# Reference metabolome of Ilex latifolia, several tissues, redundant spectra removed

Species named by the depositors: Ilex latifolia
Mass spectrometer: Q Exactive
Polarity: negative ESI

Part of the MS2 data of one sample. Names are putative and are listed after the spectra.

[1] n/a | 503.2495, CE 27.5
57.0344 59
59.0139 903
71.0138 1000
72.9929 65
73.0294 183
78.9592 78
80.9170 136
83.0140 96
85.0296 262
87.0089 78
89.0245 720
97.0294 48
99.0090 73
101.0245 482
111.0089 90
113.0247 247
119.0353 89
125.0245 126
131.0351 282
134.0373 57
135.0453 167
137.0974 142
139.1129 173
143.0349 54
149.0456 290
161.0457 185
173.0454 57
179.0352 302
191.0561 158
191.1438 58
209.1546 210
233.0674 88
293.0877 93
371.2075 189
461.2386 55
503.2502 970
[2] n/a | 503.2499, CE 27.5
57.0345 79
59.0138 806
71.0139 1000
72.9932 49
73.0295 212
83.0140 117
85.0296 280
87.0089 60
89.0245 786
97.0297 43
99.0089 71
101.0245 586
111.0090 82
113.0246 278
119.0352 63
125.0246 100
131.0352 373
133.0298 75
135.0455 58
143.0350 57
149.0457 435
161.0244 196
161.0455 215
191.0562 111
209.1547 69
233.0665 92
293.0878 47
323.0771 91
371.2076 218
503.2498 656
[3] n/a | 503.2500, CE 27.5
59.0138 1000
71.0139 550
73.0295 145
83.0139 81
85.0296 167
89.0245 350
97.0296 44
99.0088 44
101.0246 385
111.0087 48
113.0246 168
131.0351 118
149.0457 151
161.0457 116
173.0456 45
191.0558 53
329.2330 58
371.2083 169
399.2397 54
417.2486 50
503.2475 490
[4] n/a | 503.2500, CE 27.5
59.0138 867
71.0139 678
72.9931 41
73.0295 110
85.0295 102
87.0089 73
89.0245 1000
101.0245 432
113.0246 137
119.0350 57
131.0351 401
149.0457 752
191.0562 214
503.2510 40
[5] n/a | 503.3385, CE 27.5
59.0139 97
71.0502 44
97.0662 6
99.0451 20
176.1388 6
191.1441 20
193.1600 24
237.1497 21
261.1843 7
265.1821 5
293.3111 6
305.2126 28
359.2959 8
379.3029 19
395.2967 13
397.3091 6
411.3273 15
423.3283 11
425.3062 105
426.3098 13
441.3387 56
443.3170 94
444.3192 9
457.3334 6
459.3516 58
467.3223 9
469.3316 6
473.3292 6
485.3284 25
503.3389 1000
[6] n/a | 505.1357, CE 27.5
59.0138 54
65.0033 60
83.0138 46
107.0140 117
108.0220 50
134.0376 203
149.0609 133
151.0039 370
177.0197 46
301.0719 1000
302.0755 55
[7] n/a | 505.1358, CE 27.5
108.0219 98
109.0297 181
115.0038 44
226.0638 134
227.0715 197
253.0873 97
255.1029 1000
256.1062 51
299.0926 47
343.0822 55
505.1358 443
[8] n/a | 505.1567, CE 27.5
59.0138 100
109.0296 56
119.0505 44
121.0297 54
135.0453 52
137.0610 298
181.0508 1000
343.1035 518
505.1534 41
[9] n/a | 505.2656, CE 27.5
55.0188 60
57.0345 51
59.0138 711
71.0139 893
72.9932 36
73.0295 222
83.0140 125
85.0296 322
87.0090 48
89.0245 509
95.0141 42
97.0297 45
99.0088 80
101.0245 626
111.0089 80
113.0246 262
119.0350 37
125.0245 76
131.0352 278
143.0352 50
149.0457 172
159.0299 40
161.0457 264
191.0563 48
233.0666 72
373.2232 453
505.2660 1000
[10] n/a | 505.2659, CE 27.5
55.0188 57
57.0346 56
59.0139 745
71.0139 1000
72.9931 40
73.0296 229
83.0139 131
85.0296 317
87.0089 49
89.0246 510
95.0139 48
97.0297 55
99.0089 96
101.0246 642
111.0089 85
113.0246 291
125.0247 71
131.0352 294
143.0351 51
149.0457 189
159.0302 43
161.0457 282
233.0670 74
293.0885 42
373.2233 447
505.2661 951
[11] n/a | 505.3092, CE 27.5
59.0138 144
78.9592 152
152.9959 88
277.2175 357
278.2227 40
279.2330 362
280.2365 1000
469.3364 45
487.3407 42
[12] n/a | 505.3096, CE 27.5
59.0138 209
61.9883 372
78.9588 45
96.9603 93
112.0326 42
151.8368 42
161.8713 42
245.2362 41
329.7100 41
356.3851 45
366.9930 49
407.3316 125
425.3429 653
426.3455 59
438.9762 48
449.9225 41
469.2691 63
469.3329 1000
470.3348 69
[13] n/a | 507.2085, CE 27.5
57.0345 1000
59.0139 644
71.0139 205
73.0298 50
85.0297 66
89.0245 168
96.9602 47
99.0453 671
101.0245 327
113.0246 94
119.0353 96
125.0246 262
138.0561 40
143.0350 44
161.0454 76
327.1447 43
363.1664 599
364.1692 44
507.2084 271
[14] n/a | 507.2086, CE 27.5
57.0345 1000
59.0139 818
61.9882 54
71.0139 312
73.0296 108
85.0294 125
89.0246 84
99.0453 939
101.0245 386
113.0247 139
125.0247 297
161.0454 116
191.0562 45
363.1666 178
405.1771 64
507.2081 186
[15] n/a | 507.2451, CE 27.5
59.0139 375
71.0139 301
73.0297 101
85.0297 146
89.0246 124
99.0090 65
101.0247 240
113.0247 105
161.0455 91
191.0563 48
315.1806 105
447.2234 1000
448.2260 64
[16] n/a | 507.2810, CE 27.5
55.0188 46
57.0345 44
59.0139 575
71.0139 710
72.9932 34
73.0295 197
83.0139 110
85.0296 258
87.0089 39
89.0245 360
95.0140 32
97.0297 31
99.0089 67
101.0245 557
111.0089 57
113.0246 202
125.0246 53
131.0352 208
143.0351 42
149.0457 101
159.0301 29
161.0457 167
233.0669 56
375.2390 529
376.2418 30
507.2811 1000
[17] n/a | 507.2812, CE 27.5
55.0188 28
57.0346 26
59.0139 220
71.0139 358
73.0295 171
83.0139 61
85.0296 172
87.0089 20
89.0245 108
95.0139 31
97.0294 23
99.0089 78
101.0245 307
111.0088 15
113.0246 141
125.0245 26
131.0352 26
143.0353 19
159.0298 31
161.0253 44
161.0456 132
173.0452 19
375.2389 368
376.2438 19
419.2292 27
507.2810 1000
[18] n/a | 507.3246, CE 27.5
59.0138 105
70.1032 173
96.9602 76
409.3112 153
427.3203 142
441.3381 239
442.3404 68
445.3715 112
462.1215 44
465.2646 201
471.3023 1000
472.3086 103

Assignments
1 (503.2495): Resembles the [M-H]- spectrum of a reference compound (CC1(C)C2CC=C(COC3OC(COC4OCC(O)(CO)C4O)C(O)C(O)C3O)C1C2, m/z 445.2079); the precursor differs by +C3H6O. That gives C24H40O11 ([M-H]-). The link is tentative.
Fragment ions: 57.0344 C3H5O-; 59.0139 C2H3O2-; 71.0138 C3H3O2-; 72.9929 C2HO3-; 73.0294 C3H5O2-; 83.0140 C4H3O2-; 85.0296 C4H5O2-; 87.0089 C3H3O3-; 89.0245 C3H5O3-; 97.0294 C5H5O2-; 99.0090 C4H3O3-; 101.0245 C4H5O3-; 111.0089 C5H3O3-; 113.0247 C5H5O3-; 119.0353 C4H7O4-; 125.0245 C6H5O3-; 131.0351 C5H7O4-; 143.0349 C6H7O4-; 149.0456 C5H9O5-; 161.0457 C6H9O5-; 191.0561 C7H11O6-; 209.1546 C13H21O2-; 233.0674 C9H13O7-; 293.0877 C11H17O9-; 371.2075 C19H31O7- loss of C5H8O4; 503.2502 precursor
2 (503.2499): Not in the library, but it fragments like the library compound (CC1(C)C2CC=C(COC3OC(COC4OCC(O)(CO)C4O)C(O)C(O)C3O)C1C2) offset by +58.0419 = +C3H6O. So [M-H]- of C24H40O11. The link is tentative.
Fragment ions: 57.0345 C3H5O-; 59.0138 C2H3O2-; 71.0139 C3H3O2-; 72.9932 C2HO3-; 73.0295 C3H5O2-; 83.0140 C4H3O2-; 85.0296 C4H5O2-; 87.0089 C3H3O3-; 89.0245 C3H5O3-; 97.0297 C5H5O2-; 99.0089 C4H3O3-; 101.0245 C4H5O3-; 111.0090 C5H3O3-; 113.0246 C5H5O3-; 119.0352 C4H7O4-; 125.0246 C6H5O3-; 131.0352 C5H7O4-; 143.0350 C6H7O4-; 149.0457 C5H9O5-; 161.0455 C6H9O5-; 191.0562 C7H11O6-; 209.1547 C13H21O2-; 233.0665 C9H13O7-; 293.0878 C11H17O9-; 371.2076 C19H31O7- loss of C5H8O4; 503.2498 precursor
3 (503.2500): The ion is C24H39O11-.
Fragment ions: 59.0138 C2H3O2-; 71.0139 C3H3O2-; 73.0295 C3H5O2-; 83.0139 C4H3O2-; 85.0296 C4H5O2-; 89.0245 C3H5O3-; 97.0296 C5H5O2-; 99.0088 C4H3O3-; 101.0246 C4H5O3-; 111.0087 C5H3O3-; 113.0246 C5H5O3-; 131.0351 C5H7O4-; 149.0457 C5H9O5-; 161.0457 C6H9O5-; 173.0456 C7H9O5-; 191.0558 C7H11O6-; 371.2083 C19H31O7- loss of C5H8O4; 399.2397 C21H35O7- loss of C3H4O4; 503.2475 precursor
4 (503.2500): Ion C24H39O11-, likely [M-H]- of C24H40O11; structure open.
Fragment ions: 59.0138 C2H3O2-; 71.0139 C3H3O2-; 72.9931 C2HO3-; 73.0295 C3H5O2-; 85.0295 C4H5O2-; 87.0089 C3H3O3-; 89.0245 C3H5O3-; 101.0245 C4H5O3-; 113.0246 C5H5O3-; 119.0350 C4H7O4-; 131.0351 C5H7O4-; 149.0457 C5H9O5-; 191.0562 C7H11O6-; 503.2510 precursor
5 (503.3385): The ion is C30H47O6-.
Fragment ions: 59.0139 C2H3O2-; 71.0502 C4H7O-; 97.0662 C6H9O-; 99.0451 C5H7O2-; 191.1441 C13H19O-; 193.1600 C13H21O-; 237.1497 C14H21O3-; 265.1821 C16H25O3-; 305.2126 C19H29O3- loss of C11H18O3; 359.2959 C24H39O2- loss of C6H8O4; 395.2967 C27H39O2- loss of C3H8O4; 411.3273 C28H43O2- loss of C2H4O4; 423.3283 C29H43O2- loss of CH4O4; 425.3062 C28H41O3- loss of C2H6O3; 441.3387 C29H45O3- loss of CH2O3; 443.3170 C28H43O4- loss of C2H4O2; 457.3334 C29H45O4- loss of CH2O2; 473.3292 C29H45O5- loss of CH2O; 485.3284 C30H45O5- loss of H2O; 503.3389 precursor
6 (505.1357): Ion C24H25O12-, likely [M-H]- of C24H26O12; structure open. Class: Flavonoids.
Fragment ions: 59.0138 C2H3O2-; 65.0033 C4HO-; 83.0138 C4H3O2-; 134.0376 C8H6O2-•; 149.0609 C9H9O2-; 177.0197 C9H5O4-; 301.0719 C16H13O6-
7 (505.1358): Ion C24H25O12-, likely [M-H]- of C24H26O12; structure open.
Fragment ions: 109.0297 C6H5O2-; 115.0038 C4H3O4-; 226.0638 C14H10O3-•; 227.0715 C14H11O3-; 253.0873 C16H13O3-; 255.1029 C16H15O3-; 299.0926 C17H15O5-; 343.0822 C18H15O7- loss of C6H10O5; 505.1358 precursor
8 (505.1567): The ion is C21H29O14-.
Fragment ions: 59.0138 C2H3O2-; 109.0296 C6H5O2-; 119.0505 C8H7O-; 121.0297 C7H5O2-; 135.0453 C8H7O2-; 137.0610 C8H9O2-; 181.0508 C9H9O4-; 343.1035 C15H19O9- loss of C6H10O5; 505.1534 precursor
9 (505.2656): The ion is C24H41O11-.
Fragment ions: 55.0188 C3H3O-; 57.0345 C3H5O-; 59.0138 C2H3O2-; 71.0139 C3H3O2-; 72.9932 C2HO3-; 73.0295 C3H5O2-; 83.0140 C4H3O2-; 85.0296 C4H5O2-; 87.0090 C3H3O3-; 89.0245 C3H5O3-; 95.0141 C5H3O2-; 97.0297 C5H5O2-; 99.0088 C4H3O3-; 101.0245 C4H5O3-; 111.0089 C5H3O3-; 113.0246 C5H5O3-; 119.0350 C4H7O4-; 125.0245 C6H5O3-; 131.0352 C5H7O4-; 143.0352 C6H7O4-; 149.0457 C5H9O5-; 159.0299 C6H7O5-; 161.0457 C6H9O5-; 191.0563 C7H11O6-; 233.0666 C9H13O7-; 373.2232 C19H33O7- loss of C5H8O4; 505.2660 precursor
10 (505.2659): The ion is C24H41O11-.
Fragment ions: 55.0188 C3H3O-; 57.0346 C3H5O-; 59.0139 C2H3O2-; 71.0139 C3H3O2-; 72.9931 C2HO3-; 73.0296 C3H5O2-; 83.0139 C4H3O2-; 85.0296 C4H5O2-; 87.0089 C3H3O3-; 89.0246 C3H5O3-; 95.0139 C5H3O2-; 97.0297 C5H5O2-; 99.0089 C4H3O3-; 101.0246 C4H5O3-; 111.0089 C5H3O3-; 113.0246 C5H5O3-; 125.0247 C6H5O3-; 131.0352 C5H7O4-; 143.0351 C6H7O4-; 149.0457 C5H9O5-; 159.0302 C6H7O5-; 161.0457 C6H9O5-; 233.0670 C9H13O7-; 293.0885 C11H17O9-; 373.2233 C19H33O7- loss of C5H8O4; 505.2661 precursor
11 (505.3092): Not annotated.
12 (505.3096): The ion is C30H46ClO4-.
Fragment ions: 59.0138 C2H3O2-; 78.9588 CClO2-; 407.3316 C29H43O- loss of CH3ClO3; 425.3429 C29H45O2- loss of CHClO2; 469.3329 C30H45O4- loss of HCl
13 (507.2085): The ion is C22H35O13-.
Fragment ions: 57.0345 C3H5O-; 59.0139 C2H3O2-; 71.0139 C3H3O2-; 73.0298 C3H5O2-; 85.0297 C4H5O2-; 89.0245 C3H5O3-; 99.0453 C5H7O2-; 101.0245 C4H5O3-; 113.0246 C5H5O3-; 119.0353 C4H7O4-; 125.0246 C6H5O3-; 143.0350 C6H7O4-; 161.0454 C6H9O5-; 327.1447 C16H23O7- loss of C6H12O6; 363.1664 C16H27O9- loss of C6H8O4; 507.2084 precursor
14 (507.2086): The ion is C22H35O13-.
Fragment ions: 57.0345 C3H5O-; 59.0139 C2H3O2-; 71.0139 C3H3O2-; 73.0296 C3H5O2-; 85.0294 C4H5O2-; 89.0246 C3H5O3-; 99.0453 C5H7O2-; 101.0245 C4H5O3-; 113.0247 C5H5O3-; 125.0247 C6H5O3-; 161.0454 C6H9O5-; 191.0562 C7H11O6-; 363.1666 C16H27O9- loss of C6H8O4; 405.1771 C18H29O10- loss of C4H6O3; 507.2081 precursor
15 (507.2451): The ion is C23H39O12-.
Fragment ions: 59.0139 C2H3O2-; 71.0139 C3H3O2-; 73.0297 C3H5O2-; 85.0297 C4H5O2-; 89.0246 C3H5O3-; 99.0090 C4H3O3-; 101.0247 C4H5O3-; 113.0247 C5H5O3-; 161.0455 C6H9O5-; 191.0563 C7H11O6-; 447.2234 C21H35O10- loss of C2H4O2
16 (507.2810): The ion is C24H43O11-.
Fragment ions: 55.0188 C3H3O-; 57.0345 C3H5O-; 59.0139 C2H3O2-; 71.0139 C3H3O2-; 72.9932 C2HO3-; 73.0295 C3H5O2-; 83.0139 C4H3O2-; 85.0296 C4H5O2-; 87.0089 C3H3O3-; 89.0245 C3H5O3-; 95.0140 C5H3O2-; 97.0297 C5H5O2-; 99.0089 C4H3O3-; 101.0245 C4H5O3-; 111.0089 C5H3O3-; 113.0246 C5H5O3-; 125.0246 C6H5O3-; 131.0352 C5H7O4-; 143.0351 C6H7O4-; 149.0457 C5H9O5-; 159.0301 C6H7O5-; 161.0457 C6H9O5-; 233.0669 C9H13O7-; 375.2390 C19H35O7- loss of C5H8O4; 507.2811 precursor
17 (507.2812): The ion is C24H43O11-.
Fragment ions: 55.0188 C3H3O-; 57.0346 C3H5O-; 59.0139 C2H3O2-; 71.0139 C3H3O2-; 73.0295 C3H5O2-; 83.0139 C4H3O2-; 85.0296 C4H5O2-; 87.0089 C3H3O3-; 89.0245 C3H5O3-; 95.0139 C5H3O2-; 97.0294 C5H5O2-; 99.0089 C4H3O3-; 101.0245 C4H5O3-; 111.0088 C5H3O3-; 113.0246 C5H5O3-; 125.0245 C6H5O3-; 131.0352 C5H7O4-; 143.0353 C6H7O4-; 159.0298 C6H7O5-; 161.0253 C9H5O3-; 161.0456 C6H9O5-; 173.0452 C7H9O5-; 375.2389 C19H35O7- loss of C5H8O4; 419.2292 C20H35O9- loss of C4H8O2; 507.2810 precursor
18 (507.3246): Not annotated.
